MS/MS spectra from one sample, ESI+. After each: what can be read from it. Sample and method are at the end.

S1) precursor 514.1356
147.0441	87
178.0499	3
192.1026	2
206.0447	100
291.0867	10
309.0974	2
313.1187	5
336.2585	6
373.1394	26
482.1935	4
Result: C25H24NO11+; most likely C25H23NO11 as [M+H]+. No structure assigned. RT = 286 s.
Peak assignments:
147.0441 = C9H7O2+
206.0447 = C10H8NO4+
291.0867 = C15H15O6+

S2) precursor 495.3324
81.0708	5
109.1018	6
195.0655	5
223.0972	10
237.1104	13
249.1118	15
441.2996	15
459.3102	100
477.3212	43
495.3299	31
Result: The ion is C28H47O7+. RT = 337 s.
Peak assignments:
81.0708 = C6H9+
109.1018 = C8H13+
195.0655 = C10H11O4+
223.0972 = C12H15O4+
249.1118 = C14H17O4+
441.2996 = C28H41O4+ (loss of 3 H2O)
459.3102 = C28H43O5+ (loss of 2 H2O)
477.3212 = C28H45O6+ (loss of H2O)
495.3299 = C28H47O7+ precursor

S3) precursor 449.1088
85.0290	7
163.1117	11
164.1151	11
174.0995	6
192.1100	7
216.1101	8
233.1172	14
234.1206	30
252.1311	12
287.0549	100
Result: The ion is C21H21O11+. RT = 289 s.
Peak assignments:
85.0290 = C4H5O2+
163.1117 = C11H15O+
233.1172 = C14H17O3+
287.0549 = C15H11O6+ (loss of C6H10O5)

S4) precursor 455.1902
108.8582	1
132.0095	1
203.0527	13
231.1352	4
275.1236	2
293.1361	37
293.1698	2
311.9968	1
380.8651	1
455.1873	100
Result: C20H32NaO10+; most likely C20H32O10 as [M+Na]+. No structure assigned. RT = 300 s.
Peak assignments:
203.0527 = C6H12NaO6+
231.1352 = C13H20NaO2+
293.1361 = C14H22NaO5+ (loss of C6H10O5)
455.1873 = C20H32NaO10+ precursor

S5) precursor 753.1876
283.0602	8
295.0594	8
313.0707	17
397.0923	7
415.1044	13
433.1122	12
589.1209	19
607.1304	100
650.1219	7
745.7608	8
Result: Ion formula probably C33H37O20+. RT = 268 s.
Peak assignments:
283.0602 = C16H11O5+
295.0594 = C17H11O5+
313.0707 = C17H13O6+
397.0923 = C21H17O8+
415.1044 = C21H19O9+
433.1122 = C21H21O10+
589.1209 = C27H25O15+ (loss of C6H12O5)
607.1304 = C27H27O16+ (loss of C6H10O4)

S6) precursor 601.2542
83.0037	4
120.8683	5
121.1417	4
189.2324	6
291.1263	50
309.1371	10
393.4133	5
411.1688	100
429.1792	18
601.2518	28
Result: Unassigned. RT = 292 s

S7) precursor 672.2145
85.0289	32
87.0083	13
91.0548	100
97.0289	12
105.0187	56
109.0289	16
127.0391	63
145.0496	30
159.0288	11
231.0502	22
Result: C29H38NO17+; most likely C29H34O17 as [M+NH4]+. No structure assigned. RT = 294 s.
Peak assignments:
85.0289 = C4H5O2+
87.0083 = C3H3O3+
91.0548 = C7H7+
97.0289 = C5H5O2+
105.0187 = C3H5O4+
109.0289 = C6H5O2+
127.0391 = C6H7O3+
145.0496 = C6H9O4+
159.0288 = C6H7O5+
231.0502 = C9H11O7+

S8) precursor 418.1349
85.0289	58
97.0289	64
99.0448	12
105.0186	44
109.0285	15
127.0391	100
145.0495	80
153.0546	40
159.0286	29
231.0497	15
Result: The ion is C17H24NO11+. RT = 284 s.
Peak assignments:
85.0289 = C4H5O2+
97.0289 = C5H5O2+
99.0448 = C5H7O2+
105.0186 = C3H5O4+
109.0285 = C6H5O2+
127.0391 = C6H7O3+
145.0495 = C6H9O4+
153.0546 = C8H9O3+
159.0286 = C6H7O5+
231.0497 = C9H11O7+ (loss of C8H13NO4)

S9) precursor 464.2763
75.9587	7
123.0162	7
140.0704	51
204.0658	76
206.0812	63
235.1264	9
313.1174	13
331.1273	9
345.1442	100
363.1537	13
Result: Unknown. RT = 350 s

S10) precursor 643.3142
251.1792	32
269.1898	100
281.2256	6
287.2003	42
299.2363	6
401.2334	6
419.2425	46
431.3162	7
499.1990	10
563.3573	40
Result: C32H51O11S+; most likely C32H50O11S as [M+H]+. No structure assigned. Likely class: Steroids and steroid derivatives. RT = 447 s.
Peak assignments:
251.1792 = C19H23+
269.1898 = C19H25O+
281.2256 = C21H29+
287.2003 = C19H27O2+
299.2363 = C21H31O+
401.2334 = C24H33O5+
419.2425 = C24H35O6+
431.3162 = C27H43O4+
499.1990 = C24H35O9S+ (loss of C8H16O2)
563.3573 = C32H51O8+ (loss of SO3)

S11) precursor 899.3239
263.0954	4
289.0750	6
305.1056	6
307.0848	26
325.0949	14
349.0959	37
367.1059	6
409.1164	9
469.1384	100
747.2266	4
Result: No annotation. RT = 289 s

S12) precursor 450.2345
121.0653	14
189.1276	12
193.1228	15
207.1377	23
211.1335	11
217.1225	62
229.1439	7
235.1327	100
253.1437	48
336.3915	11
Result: C20H36NO10+; most likely C20H32O10 as [M+NH4]+. No structure assigned. RT = 301 s.
Peak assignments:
121.0653 = C8H9O+
189.1276 = C13H17O+
193.1228 = C12H17O2+
207.1377 = C13H19O2+
211.1335 = C12H19O3+
217.1225 = C14H17O2+
229.1439 = C12H21O4+
235.1327 = C14H19O3+
253.1437 = C14H21O4+ (loss of C6H15NO6)

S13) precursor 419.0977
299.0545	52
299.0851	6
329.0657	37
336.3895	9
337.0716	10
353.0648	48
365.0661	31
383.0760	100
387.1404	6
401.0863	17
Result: The ion is C20H19O10+. RT = 261 s.
Peak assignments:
299.0545 = C16H11O6+ (loss of C4H8O4)
329.0657 = C17H13O7+ (loss of C3H6O3)
337.0716 = C19H13O6+ (loss of CH6O4)
353.0648 = C19H13O7+ (loss of CH6O3)
365.0661 = C20H13O7+ (loss of 3 H2O)
383.0760 = C20H15O8+ (loss of 2 H2O)
401.0863 = C20H17O9+ (loss of H2O)

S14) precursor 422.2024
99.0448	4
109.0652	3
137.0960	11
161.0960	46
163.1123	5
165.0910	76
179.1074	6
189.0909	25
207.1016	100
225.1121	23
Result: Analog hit: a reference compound | CC1=C(COC2OC(CO)C(O)C(O)C2O)C(C(CO)C(=O)O)CC1 | [M+NH4]+ | delta +42.0106 | +C2H2O. Likely C18H28O10, observed as [M+NH4]+. The link is tentative. RT = 264 s.
Peak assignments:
109.0652 = C7H9O+
137.0960 = C9H13O+
161.0960 = C11H13O+
163.1123 = C11H15O+
165.0910 = C10H13O2+
179.1074 = C11H15O2+
189.0909 = C12H13O2+
207.1016 = C12H15O3+
225.1121 = C12H17O4+ (loss of C6H15NO6)

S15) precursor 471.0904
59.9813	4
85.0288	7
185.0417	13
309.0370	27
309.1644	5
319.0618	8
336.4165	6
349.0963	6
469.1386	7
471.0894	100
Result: The ion is C21H20NaO11+. RT = 290 s.
Peak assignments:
85.0288 = C4H5O2+
185.0417 = C6H10NaO5+
309.0370 = C15H10NaO6+ (loss of C6H10O5)
319.0618 = C19H11O5+ (loss of C2H9NaO6)
471.0894 = C21H20NaO11+ precursor

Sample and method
Organism: Cissus rotundifolia
Instrument: Orbitrap Fusion
This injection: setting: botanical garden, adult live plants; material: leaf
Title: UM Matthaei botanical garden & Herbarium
Tags: Plant peptides
MassIVE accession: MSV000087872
